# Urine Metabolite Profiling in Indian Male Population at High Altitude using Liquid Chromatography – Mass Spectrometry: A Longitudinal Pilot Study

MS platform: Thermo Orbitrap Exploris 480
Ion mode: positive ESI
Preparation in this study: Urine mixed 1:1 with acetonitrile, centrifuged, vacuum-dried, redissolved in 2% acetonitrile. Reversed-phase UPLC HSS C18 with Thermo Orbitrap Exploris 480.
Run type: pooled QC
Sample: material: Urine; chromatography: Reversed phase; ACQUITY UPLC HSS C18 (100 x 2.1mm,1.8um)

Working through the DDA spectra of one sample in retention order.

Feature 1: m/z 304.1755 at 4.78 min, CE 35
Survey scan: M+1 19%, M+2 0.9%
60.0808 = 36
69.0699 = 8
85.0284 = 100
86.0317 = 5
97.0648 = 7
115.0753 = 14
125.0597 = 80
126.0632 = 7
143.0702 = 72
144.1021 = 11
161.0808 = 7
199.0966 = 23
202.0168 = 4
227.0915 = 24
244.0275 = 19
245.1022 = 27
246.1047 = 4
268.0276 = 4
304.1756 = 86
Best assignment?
Peaks explained: 143.0702 C7H11O3+, 125.0597 C7H9O2+, 85.0284 C4H5O2+. CAR 7:1;O2, C14H25NO6, [M+H]+; acylcarnitine by its class-specific fragments. The places of the oxygens and of any double bond are not determined.

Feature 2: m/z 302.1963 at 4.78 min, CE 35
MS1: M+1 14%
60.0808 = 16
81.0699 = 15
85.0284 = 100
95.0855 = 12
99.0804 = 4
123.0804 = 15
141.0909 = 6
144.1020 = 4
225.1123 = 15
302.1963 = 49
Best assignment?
Fragments: 123.0804 C8H11O+, 85.0284 C4H5O2+, 81.0699 C6H9+, 60.0808 C3H10N+. CAR 8:1;O, C15H27NO5, [M+H]+; acylcarnitine by its class-specific fragments. The places of the oxygens and of any double bond are not determined.

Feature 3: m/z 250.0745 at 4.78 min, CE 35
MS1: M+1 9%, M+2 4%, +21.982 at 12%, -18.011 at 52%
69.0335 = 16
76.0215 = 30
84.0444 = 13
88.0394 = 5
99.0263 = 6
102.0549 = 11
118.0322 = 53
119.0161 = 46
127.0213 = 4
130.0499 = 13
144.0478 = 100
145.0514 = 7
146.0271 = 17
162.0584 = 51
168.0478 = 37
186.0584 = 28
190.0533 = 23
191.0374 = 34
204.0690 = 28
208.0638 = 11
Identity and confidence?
Fragment formulas: 191.0374 C7H11O4S+, 168.0478 C8H10NOS+, 162.0584 C6H12NO2S+, 144.0478 C6H10NOS+, 119.0161 C4H7O2S+, 118.0322 C4H8NOS+. C9H16NO5S+; most likely C9H15NO5S as [M+H]+. No structure assigned. Class: Carboxylic acids and derivatives.
Structure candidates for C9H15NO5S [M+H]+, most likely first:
0.35 CC(=O)NC(CSCC(C)C(=O)O)C(=O)O
0.26 3-[(2R)-2-acetamido-2-carboxyethyl]sulfanylbutanoic acid, CC(=O)NC(CSC(C)CC(=O)O)C(=O)O
0.39 none of these

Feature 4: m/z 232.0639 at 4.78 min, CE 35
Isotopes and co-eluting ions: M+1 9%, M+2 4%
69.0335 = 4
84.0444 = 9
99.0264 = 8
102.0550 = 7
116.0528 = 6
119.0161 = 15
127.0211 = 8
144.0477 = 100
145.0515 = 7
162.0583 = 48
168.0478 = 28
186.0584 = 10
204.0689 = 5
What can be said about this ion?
Peaks explained: 168.0478 C8H10NOS+, 162.0583 C6H12NO2S+, 144.0477 C6H10NOS+. Composition C9H14NO4S+; not identified further. Class: Carboxylic acids and derivatives.

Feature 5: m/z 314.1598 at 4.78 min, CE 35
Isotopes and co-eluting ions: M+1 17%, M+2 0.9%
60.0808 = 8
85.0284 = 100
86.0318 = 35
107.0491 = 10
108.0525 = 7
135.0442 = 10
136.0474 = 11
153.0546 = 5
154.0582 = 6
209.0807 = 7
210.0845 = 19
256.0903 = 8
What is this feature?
Fragments: 135.0442 C8H7O2+, 107.0491 C7H7O+, 85.0284 C4H5O2+. Composition C15H24NO6+; not identified further. Class: Fatty Acyls.

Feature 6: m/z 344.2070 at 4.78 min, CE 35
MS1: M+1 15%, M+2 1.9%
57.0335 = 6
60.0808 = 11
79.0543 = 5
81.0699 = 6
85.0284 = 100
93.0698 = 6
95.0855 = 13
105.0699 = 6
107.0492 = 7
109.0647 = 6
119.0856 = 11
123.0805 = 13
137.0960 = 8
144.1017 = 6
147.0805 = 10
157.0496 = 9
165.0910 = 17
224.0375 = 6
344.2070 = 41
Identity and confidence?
[M+H]+ of CAR 10:2;O2, C17H29NO6 (rule-based lipid annotation).

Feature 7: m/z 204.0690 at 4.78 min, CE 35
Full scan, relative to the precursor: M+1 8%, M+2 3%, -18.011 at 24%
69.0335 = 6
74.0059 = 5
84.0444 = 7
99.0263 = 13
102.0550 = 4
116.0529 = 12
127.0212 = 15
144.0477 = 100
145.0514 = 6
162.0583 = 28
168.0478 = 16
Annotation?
Peaks explained: 168.0478 C8H10NOS+, 162.0583 C6H12NO2S+, 144.0477 C6H10NOS+, 127.0212 C6H7OS+, 116.0529 C5H10NS+, 99.0263 C5H7S+. Composition C8H14NO3S+; not identified further. Possibly formed in the source.

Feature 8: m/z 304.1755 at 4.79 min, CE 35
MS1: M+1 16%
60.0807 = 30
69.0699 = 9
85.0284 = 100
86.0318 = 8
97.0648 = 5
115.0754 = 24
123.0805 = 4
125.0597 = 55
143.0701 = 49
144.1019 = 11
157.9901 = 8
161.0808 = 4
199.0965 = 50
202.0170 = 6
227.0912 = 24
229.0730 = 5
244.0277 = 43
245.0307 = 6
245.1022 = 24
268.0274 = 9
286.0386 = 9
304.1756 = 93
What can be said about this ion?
Assigned ions: 227.0912 C11H15O5+, 199.0965 C10H15O4+, 143.0701 C7H11O3+, 125.0597 C7H9O2+, 85.0284 C4H5O2+, 60.0807 C3H10N+. acylcarnitine; CAR 7:1;O2; C14H25NO6; [M+H]+. Only the carbons, unsaturation and extra oxygens of the chain are known.

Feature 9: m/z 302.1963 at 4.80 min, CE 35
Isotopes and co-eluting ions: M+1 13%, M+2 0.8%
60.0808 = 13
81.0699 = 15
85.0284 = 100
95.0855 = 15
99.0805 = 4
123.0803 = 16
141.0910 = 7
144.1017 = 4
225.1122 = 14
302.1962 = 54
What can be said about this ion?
Assigned ions: 225.1122 C12H17O4+, 123.0803 C8H11O+, 95.0855 C7H11+, 85.0284 C4H5O2+, 81.0699 C6H9+, 60.0808 C3H10N+. CAR 8:1;O, C15H27NO5, [M+H]+; acylcarnitine by its class-specific fragments. The places of the oxygens and of any double bond are not determined.

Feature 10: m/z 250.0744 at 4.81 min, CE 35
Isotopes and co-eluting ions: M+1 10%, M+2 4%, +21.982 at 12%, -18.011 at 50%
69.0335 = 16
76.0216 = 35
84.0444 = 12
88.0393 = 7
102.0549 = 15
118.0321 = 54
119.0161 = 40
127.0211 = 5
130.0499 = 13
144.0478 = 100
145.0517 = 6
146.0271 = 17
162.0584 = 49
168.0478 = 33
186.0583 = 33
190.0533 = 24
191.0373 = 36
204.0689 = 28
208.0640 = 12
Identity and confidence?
Assigned ions: 144.0478 C6H10NOS+, 118.0321 C4H8NOS+. C9H16NO5S+; most likely C9H15NO5S as [M+H]+. No structure assigned. Class: Carboxylic acids and derivatives.
Structure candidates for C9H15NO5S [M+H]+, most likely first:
0.35 CC(=O)NC(CSCC(C)C(=O)O)C(=O)O
0.26 3-[(2R)-2-acetamido-2-carboxyethyl]sulfanylbutanoic acid, CC(=O)NC(CSC(C)CC(=O)O)C(=O)O
0.39 none of these

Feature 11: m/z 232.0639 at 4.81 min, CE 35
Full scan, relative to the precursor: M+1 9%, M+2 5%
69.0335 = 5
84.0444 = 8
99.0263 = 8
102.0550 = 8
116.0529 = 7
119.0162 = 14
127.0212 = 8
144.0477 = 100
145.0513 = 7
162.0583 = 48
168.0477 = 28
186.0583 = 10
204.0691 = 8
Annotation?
Assigned ions: 168.0477 C8H10NOS+, 162.0583 C6H12NO2S+, 144.0477 C6H10NOS+. Composition C9H14NO4S+; not identified further. Class: Carboxylic acids and derivatives.

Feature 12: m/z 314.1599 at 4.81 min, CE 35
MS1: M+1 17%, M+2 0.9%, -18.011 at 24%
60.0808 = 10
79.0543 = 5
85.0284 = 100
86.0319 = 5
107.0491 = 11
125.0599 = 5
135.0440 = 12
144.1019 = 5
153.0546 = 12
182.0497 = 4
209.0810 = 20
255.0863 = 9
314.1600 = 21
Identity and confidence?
Fragments: 209.0810 C11H13O4+, 153.0546 C8H9O3+, 85.0284 C4H5O2+. Composition C15H24NO6+; not identified further. Class: Fatty Acyls.
